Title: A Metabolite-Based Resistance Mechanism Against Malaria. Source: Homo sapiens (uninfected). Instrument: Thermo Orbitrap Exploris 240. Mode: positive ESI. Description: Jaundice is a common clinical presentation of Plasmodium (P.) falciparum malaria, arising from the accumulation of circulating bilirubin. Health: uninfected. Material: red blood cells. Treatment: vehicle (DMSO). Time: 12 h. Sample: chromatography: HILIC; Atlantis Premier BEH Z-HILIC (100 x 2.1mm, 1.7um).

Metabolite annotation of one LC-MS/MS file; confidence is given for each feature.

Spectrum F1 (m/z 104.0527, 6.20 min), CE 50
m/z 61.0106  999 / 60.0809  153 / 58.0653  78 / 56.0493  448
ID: Composition C4H10NS+; not identified further. May be an in-source fragment.
Peak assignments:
m/z 56.0493 C3H6N+ (loss of CH4S)
m/z 58.0653 C3H8N+ (loss of CH2S)
m/z 60.0809 C3H10N+ (loss of CS)
m/z 61.0106 C2H5S+ (loss of C2H5N)

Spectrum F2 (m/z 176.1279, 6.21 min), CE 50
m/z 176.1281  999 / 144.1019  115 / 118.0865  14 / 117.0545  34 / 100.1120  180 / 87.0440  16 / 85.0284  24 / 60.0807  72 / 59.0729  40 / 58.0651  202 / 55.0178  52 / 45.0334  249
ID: Composition C8H18NO3+; not identified further.
Peak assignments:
m/z 45.0334 C2H5O+ (loss of C6H13NO2)
m/z 55.0178 C3H3O+ (loss of C5H15NO2)
m/z 58.0651 C3H8N+ (loss of C5H10O3)
m/z 60.0807 C3H10N+ (loss of C5H8O3)
m/z 85.0284 C4H5O2+ (loss of C4H13NO)
m/z 87.0440 C4H7O2+ (loss of C4H11NO)
m/z 100.1120 C6H14N+ (loss of C2H4O3)
m/z 117.0545 C5H9O3+ (loss of C3H9N)
m/z 118.0865 C5H12NO2+ (loss of C3H6O)
m/z 144.1019 C7H14NO2+ (loss of CH4O)
m/z 176.1281 C8H18NO3+ (precursor)

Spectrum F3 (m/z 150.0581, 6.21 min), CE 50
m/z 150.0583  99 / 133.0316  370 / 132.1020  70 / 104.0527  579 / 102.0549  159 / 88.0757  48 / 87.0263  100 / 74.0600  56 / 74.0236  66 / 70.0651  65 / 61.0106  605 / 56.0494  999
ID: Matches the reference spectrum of Methionine. Formula C5H11NO2S, ion [M+H]+, structure CSCCC(N)C(=O)O. (Carboxylic acids and derivatives).
Peak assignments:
m/z 56.0494 C3H6N+ (loss of C2H6O2S)
m/z 61.0106 C2H5S+ (loss of C3H7NO2)
m/z 74.0236 C2H4NO2+ (loss of C3H8S)
m/z 74.0600 C3H8NO+ (loss of C2H4OS)
m/z 87.0263 C4H7S+ (loss of CH5NO2)
m/z 102.0549 C4H8NO2+ (loss of CH4S)
m/z 104.0527 C4H10NS+ (loss of CH2O2)
m/z 133.0316 C5H9O2S+ (loss of NH3)
m/z 150.0583 C5H12NO2S+ (precursor)

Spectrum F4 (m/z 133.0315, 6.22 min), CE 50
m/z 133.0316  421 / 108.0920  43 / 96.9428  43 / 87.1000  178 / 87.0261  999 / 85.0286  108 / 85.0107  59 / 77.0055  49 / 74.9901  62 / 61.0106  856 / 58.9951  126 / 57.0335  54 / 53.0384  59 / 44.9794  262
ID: Composition C5H9O2S+; not identified further.
Peak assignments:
m/z 44.9794 CHS+ (loss of C4H8O2)
m/z 53.0384 C4H5+ (loss of CH4O2S)
m/z 57.0335 C3H5O+ (loss of C2H4OS)
m/z 58.9951 C2H3S+ (loss of C3H6O2)
m/z 61.0106 C2H5S+ (loss of C3H4O2)
m/z 74.9901 C2H3OS+ (loss of C3H6O)
m/z 77.0055 C2H5OS+ (loss of C3H4O)
m/z 85.0107 C4H5S+ (loss of CH4O2)
m/z 85.0286 C4H5O2+ (loss of CH4S)
m/z 87.0261 C4H7S+ (loss of CH2O2)
m/z 133.0316 C5H9O2S+ (precursor)

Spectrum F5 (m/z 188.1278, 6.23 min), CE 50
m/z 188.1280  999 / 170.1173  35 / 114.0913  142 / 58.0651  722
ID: Composition C9H18NO3+; not identified further.
Peak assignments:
m/z 58.0651 C3H8N+ (loss of C6H10O3)
m/z 114.0913 C6H12NO+ (loss of C3H6O2)
m/z 170.1173 C9H16NO2+ (loss of H2O)
m/z 188.1280 C9H18NO3+ (precursor)

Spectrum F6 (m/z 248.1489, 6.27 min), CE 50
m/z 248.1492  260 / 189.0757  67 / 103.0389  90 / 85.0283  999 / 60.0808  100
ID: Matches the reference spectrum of CAR 4:0;O: C11H21NO5, ion [M+H]+. Class: acylcarnitine.
Peak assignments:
m/z 60.0808 C3H10N+ (loss of C8H12O5)
m/z 85.0283 C4H5O2+ (loss of C7H17NO3)
m/z 103.0389 C4H7O3+ (loss of C7H15NO2)
m/z 189.0757 C8H13O5+ (loss of C3H9N)
m/z 248.1492 C11H22NO5+ (precursor)

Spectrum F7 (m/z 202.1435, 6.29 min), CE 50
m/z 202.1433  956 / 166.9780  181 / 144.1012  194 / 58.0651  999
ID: Composition C10H20NO3+; not identified further.
Peak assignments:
m/z 58.0651 C3H8N+ (loss of C7H12O3)
m/z 144.1012 C7H14NO2+ (loss of C3H6O)
m/z 202.1433 C10H20NO3+ (precursor)

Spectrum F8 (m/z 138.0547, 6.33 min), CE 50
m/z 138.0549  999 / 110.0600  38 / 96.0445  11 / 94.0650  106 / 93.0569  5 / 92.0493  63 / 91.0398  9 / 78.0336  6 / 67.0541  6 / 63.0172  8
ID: Composition C7H8NO2+; not identified further. Class: Pyridines and derivatives.
Peak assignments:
m/z 67.0541 C5H7+ (loss of C2HNO2)
m/z 78.0336 C5H4N+ (loss of C2H4O2)
m/z 92.0493 C6H6N+ (loss of CH2O2)
m/z 94.0650 C6H8N+ (loss of CO2)
m/z 96.0445 C5H6NO+ (loss of C2H2O)
m/z 110.0600 C6H8NO+ (loss of CO)
m/z 138.0549 C7H8NO2+ (precursor)

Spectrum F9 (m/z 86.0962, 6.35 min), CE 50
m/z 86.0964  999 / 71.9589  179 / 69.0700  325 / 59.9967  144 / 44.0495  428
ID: Composition C5H12N+; not identified further. May be an in-source fragment.
Peak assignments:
m/z 44.0495 C2H6N+ (loss of C3H6)
m/z 69.0700 C5H9+ (loss of NH3)
m/z 86.0964 C5H12N+ (precursor)

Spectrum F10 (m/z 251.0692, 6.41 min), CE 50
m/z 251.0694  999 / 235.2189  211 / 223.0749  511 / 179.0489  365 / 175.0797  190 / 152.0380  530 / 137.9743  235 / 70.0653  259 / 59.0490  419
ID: Composition C8H15N2O5S+; not identified further.
Peak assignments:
m/z 59.0490 C3H7O+ (loss of C5H8N2O4S)
m/z 70.0653 C4H8N+ (loss of C4H7NO5S)
m/z 152.0380 C4H10NO3S+ (loss of C4H5NO2)
m/z 179.0489 C5H11N2O3S+ (loss of C3H4O2)
m/z 223.0749 C7H15N2O4S+ (loss of CO)
m/z 251.0694 C8H15N2O5S+ (precursor)

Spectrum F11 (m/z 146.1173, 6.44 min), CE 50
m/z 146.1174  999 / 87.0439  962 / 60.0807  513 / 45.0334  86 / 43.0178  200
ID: Composition C7H16NO2+; not identified further.
Peak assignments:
m/z 43.0178 C2H3O+ (loss of C5H13NO)
m/z 45.0334 C2H5O+ (loss of C5H11NO)
m/z 60.0807 C3H10N+ (loss of C4H6O2)
m/z 87.0439 C4H7O2+ (loss of C3H9N)
m/z 146.1174 C7H16NO2+ (precursor)

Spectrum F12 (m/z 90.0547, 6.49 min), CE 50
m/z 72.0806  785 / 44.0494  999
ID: Likely formula C3H7NO2 ([M+H]+, ion C3H8NO2+). Class: Carboxylic acids and derivatives.
Peak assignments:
m/z 44.0494 C2H6N+ (loss of CH2O2)
Structure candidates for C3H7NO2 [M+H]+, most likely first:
Alanine, CC(N)C(=O)O (0.50)
Sarcosine, CNCC(=O)O (0.13)
none of these (0.37)

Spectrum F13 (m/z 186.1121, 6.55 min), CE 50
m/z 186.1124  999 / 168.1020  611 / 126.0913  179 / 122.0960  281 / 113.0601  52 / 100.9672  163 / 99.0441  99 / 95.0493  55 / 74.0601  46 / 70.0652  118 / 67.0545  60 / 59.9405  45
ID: Likely formula C9H15NO3 ([M+H]+, ion C9H16NO3+).
Peak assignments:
m/z 67.0545 C5H7+ (loss of C4H9NO3)
m/z 70.0652 C4H8N+ (loss of C5H8O3)
m/z 74.0601 C3H8NO+ (loss of C6H8O2)
m/z 95.0493 C6H7O+ (loss of C3H9NO2)
m/z 99.0441 C5H7O2+ (loss of C4H9NO)
m/z 113.0601 C6H9O2+ (loss of C3H7NO)
m/z 122.0960 C8H12N+ (loss of CH2O2 + H2O)
m/z 126.0913 C7H12NO+ (loss of C2H4O2)
m/z 168.1020 C9H14NO2+ (loss of H2O)
m/z 186.1124 C9H16NO3+ (precursor)
Structure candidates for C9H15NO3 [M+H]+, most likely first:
CC1(O)CN2CCCC2C1C(=O)O (0.23)
Otonecine, CN1CC=C(CO)C(=O)C(O)CC1 (0.04)
none of these (0.73)

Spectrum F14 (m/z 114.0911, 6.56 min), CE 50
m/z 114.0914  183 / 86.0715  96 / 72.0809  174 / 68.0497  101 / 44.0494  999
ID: Composition C6H12NO+; not identified further.
Peak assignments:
m/z 44.0494 C2H6N+ (loss of C4H6O)
m/z 68.0497 C4H6N+ (loss of C2H6O)
m/z 72.0809 C4H10N+ (loss of C2H2O)
m/z 114.0914 C6H12NO+ (precursor)

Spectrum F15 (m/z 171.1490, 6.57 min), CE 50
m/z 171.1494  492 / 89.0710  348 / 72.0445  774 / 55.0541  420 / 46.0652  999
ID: Likely formula C9H18N2O ([M+H]+, ion C9H19N2O+). Class: Organic carbonic acids and derivatives.
Peak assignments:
m/z 46.0652 C2H8N+ (loss of C7H11NO)
m/z 55.0541 C4H7+ (loss of C5H12N2O)
m/z 72.0445 C3H6NO+ (loss of C6H13N)
m/z 89.0710 C3H9N2O+ (loss of C6H10)
m/z 171.1494 C9H19N2O+ (precursor)
Structure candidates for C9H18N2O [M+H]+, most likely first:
3-Cyclohexyl-1,1-dimethylurea, CN(C)C(=O)NC1CCCCC1 (0.31)
none of these (0.69)

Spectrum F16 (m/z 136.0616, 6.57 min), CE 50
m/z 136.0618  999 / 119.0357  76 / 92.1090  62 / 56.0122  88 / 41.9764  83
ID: Composition C5H6N5+; not identified further.
Peak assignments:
m/z 119.0357 C5H3N4+ (loss of NH3)
m/z 136.0618 C5H6N5+ (precursor)

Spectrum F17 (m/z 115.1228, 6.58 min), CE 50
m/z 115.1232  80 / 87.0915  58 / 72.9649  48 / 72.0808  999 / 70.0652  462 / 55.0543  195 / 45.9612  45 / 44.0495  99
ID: Likely formula C6H14N2 ([M+H]+, ion C6H15N2+).
Peak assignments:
m/z 44.0495 C2H6N+ (loss of C4H9N)
m/z 55.0543 C4H7+ (loss of C2H8N2)
m/z 70.0652 C4H8N+ (loss of C2H7N)
m/z 72.0808 C4H10N+ (loss of C2H5N)
m/z 87.0915 C4H11N2+ (loss of C2H4)
m/z 115.1232 C6H15N2+ (precursor)
Structure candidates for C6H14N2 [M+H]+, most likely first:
2,4,5-trimethylimidazolidine, CC1NC(C)C(C)N1 (0.05)
2-methyl-1,3-diazepane, CC1NCCCCN1 (0.04)
N'-ethenylbutane-1,4-diamine, C=CNCCCCN (0.04)
2-(aziridin-1-yl)-2-methylpropan-1-amine, CC(C)(CN)N1CC1 (0.03)
none of these (0.84)

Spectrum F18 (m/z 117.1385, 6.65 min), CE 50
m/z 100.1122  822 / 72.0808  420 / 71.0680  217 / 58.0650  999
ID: Likely formula C6H16N2 ([M+H]+, ion C6H17N2+). Class: Organonitrogen compounds.
Peak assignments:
m/z 58.0650 C3H8N+ (loss of C3H9N)
m/z 72.0808 C4H10N+ (loss of C2H7N)
m/z 100.1122 C6H14N+ (loss of NH3)
